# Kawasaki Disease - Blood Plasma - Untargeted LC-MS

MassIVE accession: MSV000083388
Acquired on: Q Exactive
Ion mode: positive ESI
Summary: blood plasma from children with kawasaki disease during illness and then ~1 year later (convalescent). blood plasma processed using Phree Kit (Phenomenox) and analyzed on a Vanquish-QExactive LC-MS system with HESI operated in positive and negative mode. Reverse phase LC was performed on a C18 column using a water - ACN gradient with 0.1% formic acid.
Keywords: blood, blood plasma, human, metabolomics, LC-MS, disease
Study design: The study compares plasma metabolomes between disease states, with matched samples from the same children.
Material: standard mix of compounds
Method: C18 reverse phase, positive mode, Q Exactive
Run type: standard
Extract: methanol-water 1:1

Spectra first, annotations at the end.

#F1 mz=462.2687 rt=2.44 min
strong (>30%): 126.0221 [C2H8NO3S+] 159.1171 [C12H15+] 199.1481 [C15H19+] 337.2538 [C24H33O+] 462.2666 [C26H40NO4S+ (precursor)]
medium (5-30%): 81.0702 [C6H9+] 105.0700 [C8H9+] 145.1018 [C11H13+] 147.1170 157.1014 [C12H13+] 161.1328 [C12H17+] 185.1328 [C14H17+] 208.0642 [C7H14NO4S+] 209.1331 [C16H17+] 211.1485 213.1642 [C16H21+] 227.1438 [C16H19O+] 319.2437
#F2 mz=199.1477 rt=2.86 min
strong (>30%): 199.1484 [C15H19+ (precursor)]
medium (5-30%): 143.0859 [C11H11+ loss of C4H8] 157.1017 [C12H13+ loss of C3H6] 171.1171 [C13H15+ loss of C2H4]
weak (<5%): 55.0548 [C4H7+] 81.0704 [C6H9+] 93.0700 [C7H9+] 105.0696 [C8H9+ loss of C7H10] 119.0859 [C9H11+ loss of C6H8] 131.0859 [C10H11+ loss of C5H8] 146.0167 180.2092 184.1244 [C14H16+•]
#F3 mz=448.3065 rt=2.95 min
strong (>30%): 76.0396 [C2H6NO2+] 159.1172 [C12H15+] 319.2428 [C24H31+] 337.2519 [C24H33O+] 355.2639 [C24H35O2+ loss of C2H7NO3] 412.2845 [C26H38NO3+ loss of 2 H2O] 430.2952 [C26H40NO4+ loss of H2O]
medium (5-30%): 81.0701 [C6H9+] 85.0650 [C5H9O+] 105.0699 [C8H9+] 147.1170 158.0816 [C7H12NO3+] 161.1331 [C12H17+] 173.1326 [C13H17+] 185.1331 [C14H17+] 199.1485 [C15H19+] 209.1324 [C16H17+] 213.1640 [C16H21+]
#F4 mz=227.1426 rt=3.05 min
strong (>30%): 209.1331 [C16H17+ loss of H2O] 227.1435 [C16H19O+ (precursor)]
medium (5-30%): 119.0862 [C9H11+] 131.0856 [C10H11+ loss of C6H8O] 145.1018 [C11H13+ loss of C5H6O] 155.0864 [C12H11+ loss of C4H8O] 157.1012 [C12H13+ loss of C4H6O] 169.1018 [C13H13+ loss of C3H6O] 171.1174 [C13H15+ loss of C3H4O] 183.1174 [C14H15+ loss of C2H4O] 185.0960 [C13H13O+ loss of C3H6] 185.1335 [C14H17+ loss of C2H2O] 194.1080 199.1491 [C15H19+ loss of CO]
weak (<5%): 84.0458 143.0854 [C11H11+ loss of C5H8O]
#F5 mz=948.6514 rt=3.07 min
strong (>30%): 337.2532 [C24H33O+] 412.2850 [C26H38NO3+] 430.2958 [C26H40NO4+] 466.3173 [C26H44NO6+]
medium (5-30%): 76.0396 [C2H6NO2+] 91.8802 158.0818 [C7H12NO3+] 199.1480 [C15H19+] 209.1328 [C16H17+] 213.1647 [C16H21+] 227.1434 [C16H19O+] 319.2425 [C24H31+] 448.3055 [C26H42NO5+]
weak (<5%): 91.8855
#F6 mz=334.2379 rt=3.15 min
strong (>30%): 76.0396 [C2H6NO2+] 241.1953 [C18H25+ loss of C2H7NO3] 259.2059 [C18H27O+ loss of C2H5NO2] 334.2384 [C20H32NO3+ (precursor)]
medium (5-30%): 95.0854 [C7H11+] 121.1016 135.1169 145.1014 [C11H13+] 147.1169 149.1331 [C11H17+] 159.1172 [C12H15+] 161.1320 [C12H17+] 163.1120 [C11H15O+] 185.1330 [C14H17+] 199.1487 [C15H19+] 217.1947 [C16H25+] 241.2186 252.1567
#F7 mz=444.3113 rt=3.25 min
strong (>30%): 90.0551 [C3H8NO2+]
medium (5-30%): 147.1168 159.1174 [C12H15+] 161.1328 [C12H17+] 319.2439 337.2528 [C24H33O+] 355.2636 [C24H35O2+ loss of C3H7NO2] 426.3009 [C27H40NO3+ loss of H2O] 444.3106 [C27H42NO4+ (precursor)]
weak (<5%): 145.1017 [C11H13+] 185.1325 [C14H17+] 199.1481 [C15H19+]
#F8 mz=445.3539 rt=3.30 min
strong (>30%): 409.3335 [C26H41N4+ loss of 2 H2O] 427.3443 [C26H43N4O+ loss of H2O] 445.3541 [C26H45N4O2+ (precursor)]
medium (5-30%): 90.0551 [C3H8NO2+] 125.0823 [C5H9N4+]
weak (<5%): 159.0549 [C9H7N2O+] 160.9775 179.8010 239.7612 298.1672 377.4180

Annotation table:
F1 (462.2687): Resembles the [M+H-2H2O]+ spectrum of taurohyocholic acid (CC(CCC(=O)NCCS(=O)(=O)O)C1CCC2C3C(O)C(O)C4CC(O)CCC4(C)C3CCC12C, m/z 480.2778); the precursor differs by -H2O. (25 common, 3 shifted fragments) Ion formula C26H40NO4S+. The scaffold is a hypothesis.
F2 (199.1477): Composition C15H19+; not identified further.
F3 (448.3065): C26H42NO5+; most likely C26H41NO5 as [M+H]+. No structure assigned. Class: Steroids and steroid derivatives.
Structure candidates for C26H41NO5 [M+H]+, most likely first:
  7-oxo-glycolithocholate, CC(CCC(=O)NCC(=O)O)C1CCC2C3C(=O)CC4CC(O)CCC4(C)C3CCC12C (18%)
  CC(CCC(=O)NCC(=O)O)C1CCC2C3CC(=O)C4CC(O)CCC4(C)C3CCC12C (in silico) (3%)
  not listed (79%)
F4 (227.1426): Composition C16H19O+; not identified further.
F5 (948.6514): Composition C52H90N3O12+; not identified further. Another ion of the same compound would help confirm this.
F6 (334.2379): Composition C20H32NO3+; not identified further.
F7 (444.3113): C27H42NO4+; most likely C27H45NO6 as [M+H-2H2O]+. No structure assigned.
Structure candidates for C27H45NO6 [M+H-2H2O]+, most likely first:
  Ala-aMCA, CC(NC(=O)CCC(C)C1CCC2C3C(O)C(O)C4CC(O)CCC4(C)C3CCC12C)C(=O)O (in silico) (22%)
  not listed (78%)
F8 (445.3539): C26H45N4O2+; most likely C26H44N4O2 as [M+H]+. No structure assigned. Class: Steroids and steroid derivatives.
Structure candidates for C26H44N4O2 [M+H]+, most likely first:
  CCC1C(O)C2C3CCC(C(C)CCc4nn[nH]n4)C3(C)CCC2C2(C)CCC(O)CC12 (20%)
  CCC1C(O)C2C3CCC(CCCc4nc(N)n[nH]4)C3(C)CCC2C2(C)CCC(O)CC12 (6%)
  CC(CCc1nc(N)n[nH]1)C1CCC2C3C(CCC12C)C1(C)CCC(O)CC1CC3(C)O (in silico) (3%)
  not listed (71%)
